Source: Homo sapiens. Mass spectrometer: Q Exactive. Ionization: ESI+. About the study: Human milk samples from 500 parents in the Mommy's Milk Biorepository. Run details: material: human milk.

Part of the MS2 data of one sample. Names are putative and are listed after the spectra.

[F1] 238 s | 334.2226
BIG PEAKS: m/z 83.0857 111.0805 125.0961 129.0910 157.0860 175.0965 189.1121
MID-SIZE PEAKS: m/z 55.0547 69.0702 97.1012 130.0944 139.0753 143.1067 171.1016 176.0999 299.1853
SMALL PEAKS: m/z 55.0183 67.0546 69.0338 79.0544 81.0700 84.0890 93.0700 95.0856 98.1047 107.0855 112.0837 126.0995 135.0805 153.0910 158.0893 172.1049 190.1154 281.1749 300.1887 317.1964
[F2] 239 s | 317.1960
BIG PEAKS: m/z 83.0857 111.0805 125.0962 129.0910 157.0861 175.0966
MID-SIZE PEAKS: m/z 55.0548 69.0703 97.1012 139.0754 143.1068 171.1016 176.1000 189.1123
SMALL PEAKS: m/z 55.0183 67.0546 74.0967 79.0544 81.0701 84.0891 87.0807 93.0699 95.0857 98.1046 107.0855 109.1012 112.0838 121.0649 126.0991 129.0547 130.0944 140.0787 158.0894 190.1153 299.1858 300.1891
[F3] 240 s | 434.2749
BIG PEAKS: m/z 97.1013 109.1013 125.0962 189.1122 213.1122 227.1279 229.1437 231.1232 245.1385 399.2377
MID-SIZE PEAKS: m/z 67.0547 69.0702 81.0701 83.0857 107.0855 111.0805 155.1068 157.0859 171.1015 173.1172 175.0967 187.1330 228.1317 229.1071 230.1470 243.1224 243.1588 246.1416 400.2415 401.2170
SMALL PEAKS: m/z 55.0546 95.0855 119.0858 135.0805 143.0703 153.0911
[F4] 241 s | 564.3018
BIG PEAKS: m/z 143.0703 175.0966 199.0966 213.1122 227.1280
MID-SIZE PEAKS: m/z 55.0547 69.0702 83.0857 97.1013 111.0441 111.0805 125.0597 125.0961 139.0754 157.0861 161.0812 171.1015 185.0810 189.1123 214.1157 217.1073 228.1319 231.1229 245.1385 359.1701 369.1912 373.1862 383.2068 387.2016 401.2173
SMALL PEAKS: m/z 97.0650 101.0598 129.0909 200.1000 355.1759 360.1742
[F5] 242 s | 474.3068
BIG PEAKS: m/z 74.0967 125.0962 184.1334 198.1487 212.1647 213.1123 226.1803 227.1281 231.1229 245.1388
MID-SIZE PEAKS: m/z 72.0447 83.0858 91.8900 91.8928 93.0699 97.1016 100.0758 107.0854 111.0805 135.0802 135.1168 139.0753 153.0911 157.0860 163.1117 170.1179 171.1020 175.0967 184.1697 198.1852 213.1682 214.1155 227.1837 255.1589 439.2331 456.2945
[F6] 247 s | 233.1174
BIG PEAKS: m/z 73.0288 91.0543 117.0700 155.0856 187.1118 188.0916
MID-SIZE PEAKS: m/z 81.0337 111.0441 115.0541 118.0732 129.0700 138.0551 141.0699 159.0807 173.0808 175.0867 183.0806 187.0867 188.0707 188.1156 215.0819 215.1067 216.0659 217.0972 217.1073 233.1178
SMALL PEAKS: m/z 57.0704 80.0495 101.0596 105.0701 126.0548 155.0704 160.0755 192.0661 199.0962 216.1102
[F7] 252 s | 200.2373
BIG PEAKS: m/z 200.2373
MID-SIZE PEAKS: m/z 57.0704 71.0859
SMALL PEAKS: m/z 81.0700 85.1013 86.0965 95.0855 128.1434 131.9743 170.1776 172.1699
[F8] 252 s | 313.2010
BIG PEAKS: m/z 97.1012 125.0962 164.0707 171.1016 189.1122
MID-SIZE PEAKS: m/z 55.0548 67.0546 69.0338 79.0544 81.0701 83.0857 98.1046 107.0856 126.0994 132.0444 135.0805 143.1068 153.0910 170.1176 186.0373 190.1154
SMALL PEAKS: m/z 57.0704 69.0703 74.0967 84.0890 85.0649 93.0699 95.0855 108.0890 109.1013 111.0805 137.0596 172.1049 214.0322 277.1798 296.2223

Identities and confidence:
F1 (334.2226): Composition C16H32NO6+; not identified further.
Fragment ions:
  299.1853 C16H27O5+ loss of H2O + NH3
  189.1121 C9H17O4+
  175.0965 C8H15O4+
  171.1016 C9H15O3+
  157.0860 C8H13O3+
  143.1067 C8H15O2+
  139.0753 C8H11O2+
  129.0910 C7H13O2+
  125.0961 C8H13O+
  111.0805 C7H11O+
  97.1012 C7H13+
  83.0857 C6H11+
  69.0702 C5H9+
  55.0547 C4H7+
F2 (317.1960): Ion C16H29O6+, likely [M+H]+ of C16H28O6; structure open.
Fragment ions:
  189.1123 C9H17O4+
  175.0966 C8H15O4+
  171.1016 C9H15O3+
  157.0861 C8H13O3+
  143.1068 C8H15O2+
  139.0754 C8H11O2+
  129.0910 C7H13O2+
  125.0962 C8H13O+
  111.0805 C7H11O+
  97.1012 C7H13+
  83.0857 C6H11+
  69.0703 C5H9+
  55.0548 C4H7+
Chance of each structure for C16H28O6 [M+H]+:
  O=C(O)CCCCCCCOC(=O)CCCCCCC(=O)O (in silico) 0.14
  CCC(CCCC(=O)O)COC(=O)CCCCCCC(=O)O (in silico) 0.04
  none of these 0.82
F3 (434.2749): Ion C21H40NO8+, likely [M+NH4]+ of C21H36O8; structure open.
Fragment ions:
  399.2377 C21H35O7+ loss of H2O + NH3
  245.1385 C12H21O5+
  243.1588 C13H23O4+
  243.1224 C12H19O5+
  231.1232 C11H19O5+
  229.1437 C12H21O4+
  229.1071 C11H17O5+
  227.1279 C12H19O4+
  213.1122 C11H17O4+
  189.1122 C9H17O4+
  187.1330 C10H19O3+
  175.0967 C8H15O4+
  173.1172 C9H17O3+
  171.1015 C9H15O3+
  157.0859 C8H13O3+
  155.1068 C9H15O2+
  153.0911 C9H13O2+
  143.0703 C7H11O3+
  135.0805 C9H11O+
  125.0962 C8H13O+
  111.0805 C7H11O+
  109.1013 C8H13+
  107.0855 C8H11+
  97.1013 C7H13+
  95.0855 C7H11+
  83.0857 C6H11+
  81.0701 C6H9+
  69.0702 C5H9+
  67.0547 C5H7+
  55.0546 C4H7+
F4 (564.3018): Best ion formula, uncertain: C26H46NO12+.
Fragment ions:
  401.2173 C20H33O8+
  387.2016 C19H31O8+
  383.2068 C20H31O7+
  373.1862 C18H29O8+
  369.1912 C19H29O7+
  359.1701 C17H27O8+
  355.1759 C18H27O7+
  245.1385 C12H21O5+
  231.1229 C11H19O5+
  227.1280 C12H19O4+
  217.1073 C10H17O5+
  213.1122 C11H17O4+
  199.0966 C10H15O4+
  189.1123 C9H17O4+
  185.0810 C9H13O4+
  175.0966 C8H15O4+
  171.1015 C9H15O3+
  161.0812 C7H13O4+
  157.0861 C8H13O3+
  143.0703 C7H11O3+
  139.0754 C8H11O2+
  125.0961 C8H13O+
  125.0597 C7H9O2+
  111.0805 C7H11O+
  111.0441 C6H7O2+
  97.1013 C7H13+
  83.0857 C6H11+
  69.0702 C5H9+
  55.0547 C4H7+
F5 (474.3068): Composition C24H44NO8+; not identified further.
Fragment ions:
  456.2945 C24H42NO7+ loss of H2O
  255.1589 C14H23O4+
  245.1388 C12H21O5+
  231.1229 C11H19O5+
  227.1281 C12H19O4+
  226.1803 C13H24NO2+
  213.1123 C11H17O4+
  212.1647 C12H22NO2+
  198.1852 C12H24NO+
  198.1487 C11H20NO2+
  184.1697 C11H22NO+
  184.1334 C10H18NO2+
  175.0967 C8H15O4+
  171.1020 C9H15O3+
  170.1179 C9H16NO2+
  163.1117 C11H15O+
  157.0860 C8H13O3+
  153.0911 C9H13O2+
  139.0753 C8H11O2+
  135.1168 C10H15+
  135.0802 C9H11O+
  125.0962 C8H13O+
  111.0805 C7H11O+
  107.0854 C8H11+
  100.0758 C5H10NO+
  97.1016 C7H13+
  93.0699 C7H9+
  83.0858 C6H11+
  74.0967 C4H12N+
  72.0447 C3H6NO+
F6 (233.1174): [M+H]+ of C14H16O3. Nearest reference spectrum Dihydrokavain, COC1=CC(=O)OC(CCc2ccccc2)C1; the fit is partial, so an isomer is as likely.
Fragment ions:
  233.1178 C14H17O3+ precursor
  215.1067 C14H15O2+ loss of H2O
  187.1118 C13H15O+ loss of CH2O2
  183.0806 C13H11O+ loss of CH6O2
  159.0807 C11H11O+ loss of C3H6O2
  155.0856 C12H11+ loss of C2H6O3
  141.0699 C11H9+ loss of C3H8O3
  129.0700 C10H9+
  117.0700 C9H9+
  115.0541 C9H7+
  111.0441 C6H7O2+
  105.0701 C8H9+
  91.0543 C7H7+
F7 (200.2373): Composition C13H30N+; not identified further.
Fragment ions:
  200.2373 C13H30N+ precursor
  128.1434 C8H18N+ loss of C5H12
  86.0965 C5H12N+
  85.1013 C6H13+
  71.0859 C5H11+
  57.0704 C4H9+
F8 (313.2010): Best ion formula, uncertain: C17H29O5+.
Fragment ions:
  189.1122 C9H17O4+
  171.1016 C9H15O3+
  153.0910 C9H13O2+
  143.1068 C8H15O2+
  135.0805 C9H11O+
  125.0962 C8H13O+
  107.0856 C8H11+
  97.1012 C7H13+
  83.0857 C6H11+
  81.0701 C6H9+
  79.0544 C6H7+
  69.0338 C4H5O+
  67.0546 C5H7+
  55.0548 C4H7+
